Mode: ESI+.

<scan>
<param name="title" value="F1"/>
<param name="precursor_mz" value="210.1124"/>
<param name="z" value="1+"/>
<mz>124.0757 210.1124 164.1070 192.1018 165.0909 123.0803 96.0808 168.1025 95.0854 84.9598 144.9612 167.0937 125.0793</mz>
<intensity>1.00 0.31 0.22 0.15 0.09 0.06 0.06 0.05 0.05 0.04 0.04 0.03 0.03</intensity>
<ion>"C7H10NO+" "precursor" "C10H14NO+" "C11H14NO2+" "C10H13O2+" "C8H11O+" "C6H10N+" "C9H14NO2+" "C7H11+" "" "" "" ""</ion>
</scan>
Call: The ion is C11H16NO3+. (p = 1.00). Observed at 2.9 min.

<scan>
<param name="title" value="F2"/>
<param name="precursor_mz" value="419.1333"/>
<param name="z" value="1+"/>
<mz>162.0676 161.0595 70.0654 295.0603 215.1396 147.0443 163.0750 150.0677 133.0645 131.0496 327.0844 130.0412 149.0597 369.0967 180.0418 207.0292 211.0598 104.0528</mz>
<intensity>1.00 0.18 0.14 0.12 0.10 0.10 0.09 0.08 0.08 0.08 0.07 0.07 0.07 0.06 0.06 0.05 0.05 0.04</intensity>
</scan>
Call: Not annotated. Observed at 2.9 min.

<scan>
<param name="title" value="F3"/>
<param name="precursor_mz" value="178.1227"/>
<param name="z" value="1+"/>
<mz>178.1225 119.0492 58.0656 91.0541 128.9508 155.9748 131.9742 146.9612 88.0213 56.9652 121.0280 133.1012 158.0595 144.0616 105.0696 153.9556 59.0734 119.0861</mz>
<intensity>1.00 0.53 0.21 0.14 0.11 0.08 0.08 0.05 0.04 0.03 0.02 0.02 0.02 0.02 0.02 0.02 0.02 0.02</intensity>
<ion>"precursor" "C8H7O+" "C3H8N+" "C7H7+" "" "" "" "" "" "" "" "C10H13+" "" "" "" "" "" ""</ion>
</scan>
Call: The ion is C11H16NO+. (p = 1.00). Observed at 3.0 min.
Chance of each structure for C11H16NO [M]+: (2-formylphenyl)methyl-trimethylazanium, C[N+](C)(C)Cc1ccccc1C=O (0.28); trimethyl(phenacyl)azanium, C[N+](C)(C)CC(=O)c1ccccc1 (0.17); (3-formylphenyl)methyl-trimethylazanium, C[N+](C)(C)Cc1cccc(C=O)c1 (0.11); (4-formylphenyl)methyl-trimethylazanium, C[N+](C)(C)Cc1ccc(C=O)cc1 (0.07); none of these (0.37)

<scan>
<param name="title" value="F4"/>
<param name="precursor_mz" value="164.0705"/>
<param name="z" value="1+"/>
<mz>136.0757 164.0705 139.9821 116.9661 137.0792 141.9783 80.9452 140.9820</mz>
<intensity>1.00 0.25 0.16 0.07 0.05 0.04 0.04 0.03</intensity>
<ion>"C8H10NO+" "precursor" "" "" "" "" "" ""</ion>
</scan>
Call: The ion is C9H10NO2+. This ion alone may not settle the call. (p = 0.97). Observed at 3.1 min.

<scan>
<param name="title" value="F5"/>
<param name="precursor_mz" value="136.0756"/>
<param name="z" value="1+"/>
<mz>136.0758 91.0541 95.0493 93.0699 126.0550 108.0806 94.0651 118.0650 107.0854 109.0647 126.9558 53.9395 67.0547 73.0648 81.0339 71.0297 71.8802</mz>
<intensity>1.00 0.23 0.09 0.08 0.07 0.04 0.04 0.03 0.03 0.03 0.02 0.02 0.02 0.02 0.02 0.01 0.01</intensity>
<ion>"precursor" "C7H7+" "C6H7O+" "C7H9+" "" "C7H10N+" "C6H8N+" "C8H8N+" "" "C7H9O+" "" "" "C5H7+" "" "C5H5O+" "" ""</ion>
</scan>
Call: The ion is C8H10NO+. (p = 1.00). Observed at 3.1 min.

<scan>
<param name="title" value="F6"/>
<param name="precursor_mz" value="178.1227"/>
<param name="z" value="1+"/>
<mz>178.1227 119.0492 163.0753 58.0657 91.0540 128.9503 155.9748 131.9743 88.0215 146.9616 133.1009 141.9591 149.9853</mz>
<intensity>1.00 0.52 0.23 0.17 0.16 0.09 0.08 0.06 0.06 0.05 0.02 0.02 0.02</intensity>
<ion>"precursor" "C8H7O+" "" "C3H8N+" "C7H7+" "" "" "" "" "" "C10H13+" "" ""</ion>
</scan>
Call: Likely formula C11H15NO ([M+H]+, ion C11H16NO+). (p = 0.96). Observed at 3.2 min.

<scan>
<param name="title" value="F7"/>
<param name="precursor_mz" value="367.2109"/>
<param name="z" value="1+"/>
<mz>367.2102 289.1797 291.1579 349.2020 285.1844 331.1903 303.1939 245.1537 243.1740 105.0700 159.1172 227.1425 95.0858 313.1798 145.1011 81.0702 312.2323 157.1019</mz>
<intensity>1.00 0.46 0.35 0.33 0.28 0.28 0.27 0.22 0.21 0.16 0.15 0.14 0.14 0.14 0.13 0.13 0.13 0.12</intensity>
<ion>"precursor" "C18H25O3+" "C17H23O4+" "C20H29O5+" "C19H25O2+" "C20H27O4+" "" "C16H21O2+" "C17H23O+" "C8H9+" "C12H15+" "" "C7H11+" "C20H25O3+" "C11H13+" "C6H9+" "" "C12H13+"</ion>
</scan>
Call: The ion is C20H31O6+. (p = 0.99). Observed at 3.2 min.

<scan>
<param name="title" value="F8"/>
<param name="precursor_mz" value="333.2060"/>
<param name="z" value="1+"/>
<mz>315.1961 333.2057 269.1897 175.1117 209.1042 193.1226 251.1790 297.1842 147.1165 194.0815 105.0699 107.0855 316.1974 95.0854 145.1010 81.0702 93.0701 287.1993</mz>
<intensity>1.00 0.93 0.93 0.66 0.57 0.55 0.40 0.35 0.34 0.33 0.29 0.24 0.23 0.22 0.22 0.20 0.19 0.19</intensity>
<ion>"C20H27O3+" "precursor" "C19H25O+" "C12H15O+" "" "C12H17O2+" "C19H23+" "C20H25O2+" "C11H15+" "" "C8H9+" "C8H11+" "" "C7H11+" "C11H13+" "C6H9+" "C7H9+" "C19H27O2+"</ion>
</scan>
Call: The ion is C20H29O4+. (p = 1.00). Observed at 3.3 min.

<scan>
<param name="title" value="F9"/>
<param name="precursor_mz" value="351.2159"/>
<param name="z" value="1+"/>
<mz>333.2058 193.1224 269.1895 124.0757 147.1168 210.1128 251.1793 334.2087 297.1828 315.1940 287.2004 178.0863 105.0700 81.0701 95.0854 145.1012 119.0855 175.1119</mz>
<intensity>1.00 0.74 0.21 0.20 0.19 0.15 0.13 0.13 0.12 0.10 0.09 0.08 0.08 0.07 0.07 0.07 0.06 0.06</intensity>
<ion>"C20H29O4+" "C12H17O2+" "C19H25O+" "" "C11H15+" "" "C19H23+" "" "" "C20H27O3+" "C19H27O2+" "" "C8H9+" "C6H9+" "C7H11+" "C11H13+" "C9H11+" "C12H15O+"</ion>
</scan>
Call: The ion is C20H31O5+. (p = 1.00). Observed at 3.3 min.

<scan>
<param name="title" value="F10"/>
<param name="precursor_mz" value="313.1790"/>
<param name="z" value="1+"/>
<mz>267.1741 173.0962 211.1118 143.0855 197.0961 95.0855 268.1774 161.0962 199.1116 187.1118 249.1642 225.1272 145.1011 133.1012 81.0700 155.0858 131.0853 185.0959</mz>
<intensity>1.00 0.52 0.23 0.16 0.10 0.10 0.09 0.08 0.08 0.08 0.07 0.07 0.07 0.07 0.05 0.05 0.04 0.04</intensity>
<ion>"C19H23O+" "C12H13O+" "C15H15O+" "C11H11+" "C14H13O+" "C7H11+" "" "C11H13O+" "C14H15O+" "C13H15O+" "C19H21+" "C16H17O+" "C11H13+" "C10H13+" "C6H9+" "C12H11+" "C10H11+" "C13H13O+"</ion>
</scan>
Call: The ion is C20H25O3+. (p = 1.00). Observed at 3.3 min.

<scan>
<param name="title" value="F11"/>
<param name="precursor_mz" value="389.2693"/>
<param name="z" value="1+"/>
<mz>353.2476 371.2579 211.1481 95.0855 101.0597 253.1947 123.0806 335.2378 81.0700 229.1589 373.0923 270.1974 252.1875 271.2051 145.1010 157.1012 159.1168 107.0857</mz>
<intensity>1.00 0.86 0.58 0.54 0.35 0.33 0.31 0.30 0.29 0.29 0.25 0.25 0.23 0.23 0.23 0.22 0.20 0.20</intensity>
<ion>"C24H33O2+" "C24H35O3+" "C16H19+" "C7H11+" "C5H9O2+" "C19H25+" "C8H11O+" "C24H31O+" "C6H9+" "C16H21O+" "" "C19H26O+•" "C19H24+•" "C19H27O+" "C11H13+" "C12H13+" "C12H15+" "C8H11+"</ion>
</scan>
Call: The ion is C24H37O4+. Likely class: Steroids and steroid derivatives. (p = 1.00). Observed at 3.5 min.

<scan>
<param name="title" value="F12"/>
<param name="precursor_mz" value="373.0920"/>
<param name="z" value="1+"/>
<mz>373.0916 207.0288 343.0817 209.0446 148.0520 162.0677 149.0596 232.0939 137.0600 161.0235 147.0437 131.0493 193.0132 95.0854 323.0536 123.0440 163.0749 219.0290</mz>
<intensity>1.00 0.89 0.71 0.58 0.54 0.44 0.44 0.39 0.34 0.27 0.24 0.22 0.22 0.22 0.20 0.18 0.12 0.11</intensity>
<ion>"precursor" "C10H7O5+" "C18H15O7+" "C10H9O5+" "C9H8O2+•" "C10H10O2+•" "C9H9O2+" "" "C8H9O2+" "C9H5O3+" "C9H7O2+" "C9H7O+" "C9H5O5+" "C7H11+" "C18H11O6+" "C7H7O2+" "C10H11O2+" "C11H7O5+"</ion>
</scan>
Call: The ion is C19H17O8+. (p = 1.00). Observed at 3.5 min.

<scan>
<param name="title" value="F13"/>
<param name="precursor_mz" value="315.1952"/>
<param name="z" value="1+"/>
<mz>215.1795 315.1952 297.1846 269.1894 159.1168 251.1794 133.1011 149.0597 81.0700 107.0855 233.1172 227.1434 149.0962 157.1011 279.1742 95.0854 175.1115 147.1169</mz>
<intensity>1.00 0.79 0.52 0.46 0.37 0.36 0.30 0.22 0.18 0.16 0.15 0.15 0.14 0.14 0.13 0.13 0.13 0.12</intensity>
<ion>"C16H23+" "precursor" "C20H25O2+" "C19H25O+" "C12H15+" "C19H23+" "C10H13+" "C9H9O2+" "C6H9+" "C8H11+" "C14H17O3+" "C16H19O+" "C10H13O+" "C12H13+" "C20H23O+" "C7H11+" "C12H15O+" "C11H15+"</ion>
</scan>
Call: The ion is C20H27O3+. (p = 0.99). Observed at 3.5 min.

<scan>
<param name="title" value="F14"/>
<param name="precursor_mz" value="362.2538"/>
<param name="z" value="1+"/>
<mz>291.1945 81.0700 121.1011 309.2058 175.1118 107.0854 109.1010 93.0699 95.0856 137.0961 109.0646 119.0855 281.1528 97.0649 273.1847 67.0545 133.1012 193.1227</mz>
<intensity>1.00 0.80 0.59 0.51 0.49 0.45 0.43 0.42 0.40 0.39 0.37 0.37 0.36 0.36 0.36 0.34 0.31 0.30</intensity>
<ion>"C18H27O3+" "C6H9+" "C9H13+" "C18H29O4+" "C12H15O+" "C8H11+" "C8H13+" "C7H9+" "C7H11+" "C9H13O+" "C7H9O+" "C9H11+" "" "C6H9O+" "C18H25O2+" "C5H7+" "C10H13+" "C12H17O2+"</ion>
</scan>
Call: Likely formula C18H32O6 ([M+NH4]+, ion C18H36NO6+). (p = 0.94). Observed at 3.7 min.
Chance of each structure for C18H32O6 [M+NH4]+: delta14-10-PhytoF, CCC(O)C=CC1OC(C(O)CCCCCCCC(=O)O)CC1O (0.12); delta14-9-PhytoF, CCC(O)C=CC(O)C1CC(O)C(CCCCCCCC(=O)O)O1 (0.06); FA 18:2+4O, CCC(O)C1CC(O)C(C=CC(O)CCCCCCCC(=O)O)O1 (0.06); delta10-13-PhytoF, CCC1OC(C(O)C=CC(O)CCCCCCCC(=O)O)CC1O (0.05); none of these (0.71)

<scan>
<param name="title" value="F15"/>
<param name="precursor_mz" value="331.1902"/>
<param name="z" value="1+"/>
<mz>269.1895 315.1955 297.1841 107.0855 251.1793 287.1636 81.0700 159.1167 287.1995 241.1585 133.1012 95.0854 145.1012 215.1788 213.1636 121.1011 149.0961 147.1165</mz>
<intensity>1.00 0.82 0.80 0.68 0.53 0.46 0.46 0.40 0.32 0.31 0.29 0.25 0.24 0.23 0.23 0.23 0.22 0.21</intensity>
<ion>"C19H25O+" "" "" "C8H11+" "C19H23+" "C18H23O3+" "C6H9+" "C12H15+" "C19H27O2+" "C17H21O+" "C10H13+" "C7H11+" "C11H13+" "C16H23+" "C16H21+" "C9H13+" "C10H13O+" "C11H15+"</ion>
</scan>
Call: The ion is C20H27O4+. (p = 1.00). Observed at 3.7 min.

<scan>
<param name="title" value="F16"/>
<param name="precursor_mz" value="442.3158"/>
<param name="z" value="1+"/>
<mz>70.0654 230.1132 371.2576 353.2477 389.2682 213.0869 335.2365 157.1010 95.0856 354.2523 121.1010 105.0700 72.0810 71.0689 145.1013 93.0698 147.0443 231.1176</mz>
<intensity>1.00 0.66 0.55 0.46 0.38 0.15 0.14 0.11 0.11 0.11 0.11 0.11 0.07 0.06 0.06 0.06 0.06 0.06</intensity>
<ion>"" "" "C24H35O3+" "C24H33O2+" "C24H37O4+" "" "" "C12H13+" "C7H11+" "" "C9H13+" "C8H9+" "" "" "C11H13+" "C7H9+" "C9H7O2+" ""</ion>
</scan>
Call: The ion is C24H44NO6+. Likely class: Steroids and steroid derivatives. (p = 0.96). Observed at 3.7 min.

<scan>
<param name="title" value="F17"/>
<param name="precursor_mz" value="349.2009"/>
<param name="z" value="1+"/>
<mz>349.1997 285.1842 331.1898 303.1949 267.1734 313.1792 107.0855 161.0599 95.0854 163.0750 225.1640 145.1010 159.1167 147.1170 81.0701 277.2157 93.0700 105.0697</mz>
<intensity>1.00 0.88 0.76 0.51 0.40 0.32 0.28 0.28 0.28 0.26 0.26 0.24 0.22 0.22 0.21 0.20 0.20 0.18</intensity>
<ion>"precursor" "C19H25O2+" "C20H27O4+" "C19H27O3+" "C19H23O+" "C20H25O3+" "C8H11+" "C10H9O2+" "C7H11+" "C10H11O2+" "C17H21+" "C11H13+" "C12H15+" "C11H15+" "C6H9+" "C18H29O2+" "C7H9+" "C8H9+"</ion>
</scan>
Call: The ion is C20H29O5+. (p = 1.00). Observed at 3.7 min.

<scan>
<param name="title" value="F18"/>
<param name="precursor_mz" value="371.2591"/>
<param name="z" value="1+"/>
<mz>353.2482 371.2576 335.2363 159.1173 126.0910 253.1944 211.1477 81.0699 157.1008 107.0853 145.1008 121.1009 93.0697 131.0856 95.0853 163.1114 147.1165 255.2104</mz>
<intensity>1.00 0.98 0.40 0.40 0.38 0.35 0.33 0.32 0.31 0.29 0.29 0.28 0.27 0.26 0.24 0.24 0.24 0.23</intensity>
<ion>"C24H33O2+" "precursor" "C24H31O+" "C12H15+" "" "C19H25+" "C16H19+" "C6H9+" "C12H13+" "C8H11+" "C11H13+" "C9H13+" "C7H9+" "C10H11+" "C7H11+" "C11H15O+" "C11H15+" "C19H27+"</ion>
</scan>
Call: The ion is C24H35O3+. (p = 1.00). Observed at 3.7 min.

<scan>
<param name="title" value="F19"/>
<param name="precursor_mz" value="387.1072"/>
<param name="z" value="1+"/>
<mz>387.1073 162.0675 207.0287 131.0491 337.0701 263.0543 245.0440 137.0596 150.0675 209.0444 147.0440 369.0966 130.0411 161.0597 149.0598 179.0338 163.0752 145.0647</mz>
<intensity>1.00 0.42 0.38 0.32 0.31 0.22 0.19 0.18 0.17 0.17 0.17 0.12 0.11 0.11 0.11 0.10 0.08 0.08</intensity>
<ion>"precursor" "C10H10O2+•" "C10H7O5+" "C9H7O+" "C19H13O6+" "C13H11O6+" "C13H9O5+" "C8H9O2+" "C9H10O2+•" "C10H9O5+" "C9H7O2+" "C20H17O7+" "C9H6O+•" "C10H9O2+" "C9H9O2+" "C9H7O4+" "C10H11O2+" "C10H9O+"</ion>
</scan>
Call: The ion is C20H19O8+. (p = 1.00). Observed at 3.8 min.

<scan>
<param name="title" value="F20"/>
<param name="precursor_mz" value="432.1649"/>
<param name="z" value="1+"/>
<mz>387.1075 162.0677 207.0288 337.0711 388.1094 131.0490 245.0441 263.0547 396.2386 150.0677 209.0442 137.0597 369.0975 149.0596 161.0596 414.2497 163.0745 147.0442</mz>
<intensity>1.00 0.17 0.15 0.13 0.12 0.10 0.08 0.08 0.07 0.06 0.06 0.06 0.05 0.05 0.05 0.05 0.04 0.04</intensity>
<ion>"C20H19O8+" "C10H10O2+•" "C10H7O5+" "C19H13O6+" "" "C9H7O+" "C13H9O5+" "C13H11O6+" "" "" "C10H9O5+" "C8H9O2+" "C20H17O7+" "C9H9O2+" "C10H9O2+" "" "C10H11O2+" "C9H7O2+"</ion>
</scan>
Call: Likely formula C22H22O8 ([M+NH4]+, ion C22H26NO8+). (p = 0.95). Observed at 3.8 min.
Chance of each structure for C22H22O8 [M+NH4]+: CCOc1ccc(C2Oc3c(c(OC)cc4ccc(=O)oc34)OC2CO)cc1OC (0.29); CCOc1ccc(C2Oc3c(OC)cc4ccc(=O)oc4c3OC2CO)cc1OC (in silico) (0.09); none of these (0.62)

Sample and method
Source: Mus musculus
Acquired on: Q Exactive
Preparation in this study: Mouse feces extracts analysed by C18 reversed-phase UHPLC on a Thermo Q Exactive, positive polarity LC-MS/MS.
Sample metadata: genotype: wild type; material: feces; medium: high-fat diet
Study: SEED - Fpr1
